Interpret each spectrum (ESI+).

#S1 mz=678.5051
up to 10% at m/z 125.0749 / 138.0565 / 535.5037 / 537.5480 / 315.2894 [C19H39O3+] / 149.0661 / 247.1443 [C12H24O3P+] / 538.5255 / 553.3597 / 186.0751 / 247.1974 / 365.2665 [C22H37O4+] / 550.4457 [C33H60NO5+] / 385.2377 / 126.0572 / 286.3079 / 478.4436 / 125.0016 / 266.2883 / 393.2300 / 564.4735 [C31H67NO5P+] / 230.2258 / 184.2035 / 215.1300 / 450.2873 / 435.4170 [C29H55O2+] / 495.5640 / 371.2093 / 422.2737 / 356.4159 / 421.4001.
10 to 30% at m/z 177.0883 / 313.2680 / 364.2548.
30 to 70% at m/z 185.0746.
over 70% at m/z 184.0722.
Lipid: PC 28:0 (C36H72NO8P, [M+H]+). RT 8.5 min.

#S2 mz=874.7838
up to 10% at m/z 142.1350 / 184.1038 / 149.1312 / 512.5625 / 496.5804 / 520.5635 / 368.3900 [C24H50NO+] / 511.5628 / 326.0784.
10 to 30% at m/z 510.5625 [C34H72NO+] / 601.5130 / 602.5135 [C38H68NO4+] / 599.4987 / 410.4734 [C28H60N+] / 604.5287 [C38H70NO4+] / 579.5362 [C37H71O4+] / 576.5049 / 263.2334 / 480.5179 / 578.5247 / 265.2531 [C18H33O+] / 872.7327 / 495.5729 / 185.0724 / 571.4899 [C34H67O6+] / 105.9580 / 595.6323 / 483.5314 / 872.6833 / 472.1213 / 492.4893.
30 to 70% at m/z 577.5138 / 494.5690 / 603.5356 [C39H71O4+] / 575.5057 [C37H67O4+].
over 70% at m/z 184.0718.
Precursor ion composition C55H104NO6+; no structure assigned. RT 9.7 min.

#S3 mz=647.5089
up to 10% at m/z 264.2719 / 173.9472 / 286.2399 / 364.2329 / 127.0855 [C6H11N2O+] / 215.1003 / 382.2657 / 250.2501 / 446.4433 / 590.3156 / 343.1953 / 543.4109 / 379.2751 / 186.0773 / 197.1204 / 318.2745 / 107.0469 / 279.2211 / 326.2676 [C19H36NO3+] / 494.5543 / 495.5450 / 584.3757 / 166.0841 / 644.4946 / 331.1906 / 354.4064 / 485.3629 / 136.0723 / 277.2053 / 312.1621 / 645.3275 / 645.4134.
10 to 30% at m/z 185.0796 / 137.8799 / 307.2229.
over 70% at m/z 184.0716.
Lipid: SM 30:1;O2 (C35H71N2O6P, [M+H]+). RT 8.3 min.

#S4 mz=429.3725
up to 10% at m/z 164.1151 / 121.1030 / 125.1348 / 206.2065 / 170.1020 / 136.1142 / 165.0433 / 185.1297 / 146.0236 / 133.1013 [C10H13+] / 173.0958 [C12H13O+] / 198.2290 / 326.3218 / 119.0115 / 151.1089 / 243.2159 / 217.1255 / 123.1170 [C9H15+] / 178.1380 / 186.0992 / 187.1083 / 220.1412 / 226.2555 / 149.1314 [C11H17+].
10 to 30% at m/z 205.1190 / 163.1102 / 191.1054 [C12H15O2+] / 203.1042 / 426.4666 / 177.0900 [C11H13O2+] / 254.2756 / 178.0894 / 190.1000 / 149.0952 [C10H13O+] / 219.1340.
over 70% at m/z 165.0916 [C10H13O2+].
Ion formula C29H49O2+; adduct and structure open. Estimated probability 0.94. RT 9.8 min.

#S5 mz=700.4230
up to 10% at m/z 229.1496 / 383.2223 / 455.2781 / 555.3477 [C26H47N6O7+] / 324.1914 / 214.1505 / 244.1557 / 343.2041 / 472.3088 / 200.1445 / 297.1805 / 131.1161 / 263.0994 [C8H15N4O6+] / 101.0729 / 230.1468 / 230.1188 / 425.2307 / 584.3480 / 270.1394 [C7H20N5O6+].
10 to 30% at m/z 341.2166 / 583.3399 / 201.1216 / 118.0862 [C5H12NO2+] / 355.2335 / 442.2649 / 471.2610 / 129.1020 [C6H13N2O+] / 243.1516 / 225.1220 / 453.2289 [C16H33N6O9+] / 360.2329.
30 to 70% at m/z 359.2264 / 229.1171 [C10H17N2O4+] / 470.2606 [C21H36N5O7+].
over 70% at m/z 342.2002 / 242.1488 [C11H20N3O3+].
Ion formula C32H58N7O10+; adduct and structure open. Class: Carboxylic acids and derivatives. Estimated probability 0.91. RT 4.2 min.

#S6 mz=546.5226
10 to 30% at m/z 266.2859 / 532.5427 / 544.5342 / 509.5491 / 543.5786 / 543.5393 / 282.2736 / 345.1445 / 296.3238 / 97.1037 / 544.5665 / 192.9411 / 298.3530 / 265.2695 / 260.7104 / 351.1715 / 530.5080 [C36H66O2+•] / 224.0644 / 225.2382 / 510.5588 / 238.2549 / 190.0939 / 320.1552 / 467.2933 / 297.1867 / 407.4454 / 544.5549 / 183.2100 [C13H27+] / 252.2683 [C17H34N+] / 256.2618 [C16H34NO+] / 174.1030 [C12H14O+•] / 208.1417 / 544.4833.
30 to 70% at m/z 546.5225 [C36H68NO2+ precursor] / 264.2708.
over 70% at m/z 508.5461.
[M+H-H2O]+ of Cer 18:1;O2/18:1, C36H69NO3 (rule-based lipid annotation). RT 12.0 min.

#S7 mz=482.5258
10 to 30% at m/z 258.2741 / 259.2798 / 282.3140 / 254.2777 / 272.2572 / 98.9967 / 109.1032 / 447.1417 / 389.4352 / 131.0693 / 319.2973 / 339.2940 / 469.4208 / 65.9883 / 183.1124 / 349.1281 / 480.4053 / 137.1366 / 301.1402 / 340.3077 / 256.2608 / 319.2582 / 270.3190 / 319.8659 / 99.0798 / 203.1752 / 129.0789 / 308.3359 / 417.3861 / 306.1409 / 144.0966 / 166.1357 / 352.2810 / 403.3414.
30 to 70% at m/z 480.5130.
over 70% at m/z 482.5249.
No confident match or formula. RT 7.7 min.

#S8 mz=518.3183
up to 10% at m/z 313.2695 / 258.1077 / 460.2512 / 502.3289.
10 to 30% at m/z 104.1075 [C5H14NO+] / 459.2502 [C21H41NaO7P+ (C3H9N lost)].
over 70% at m/z 184.0726.
Ion formula C24H50NNaO7P+; adduct and structure open. Estimated probability 1.00. RT 6.1 min.

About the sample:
Species named by the depositors: Pseudomonas aeruginosa group
Acquired on: maXis
Sample metadata: health: cystic fibrosis; material: sputum (uncultured)
Dataset: WinCF pH Experiments
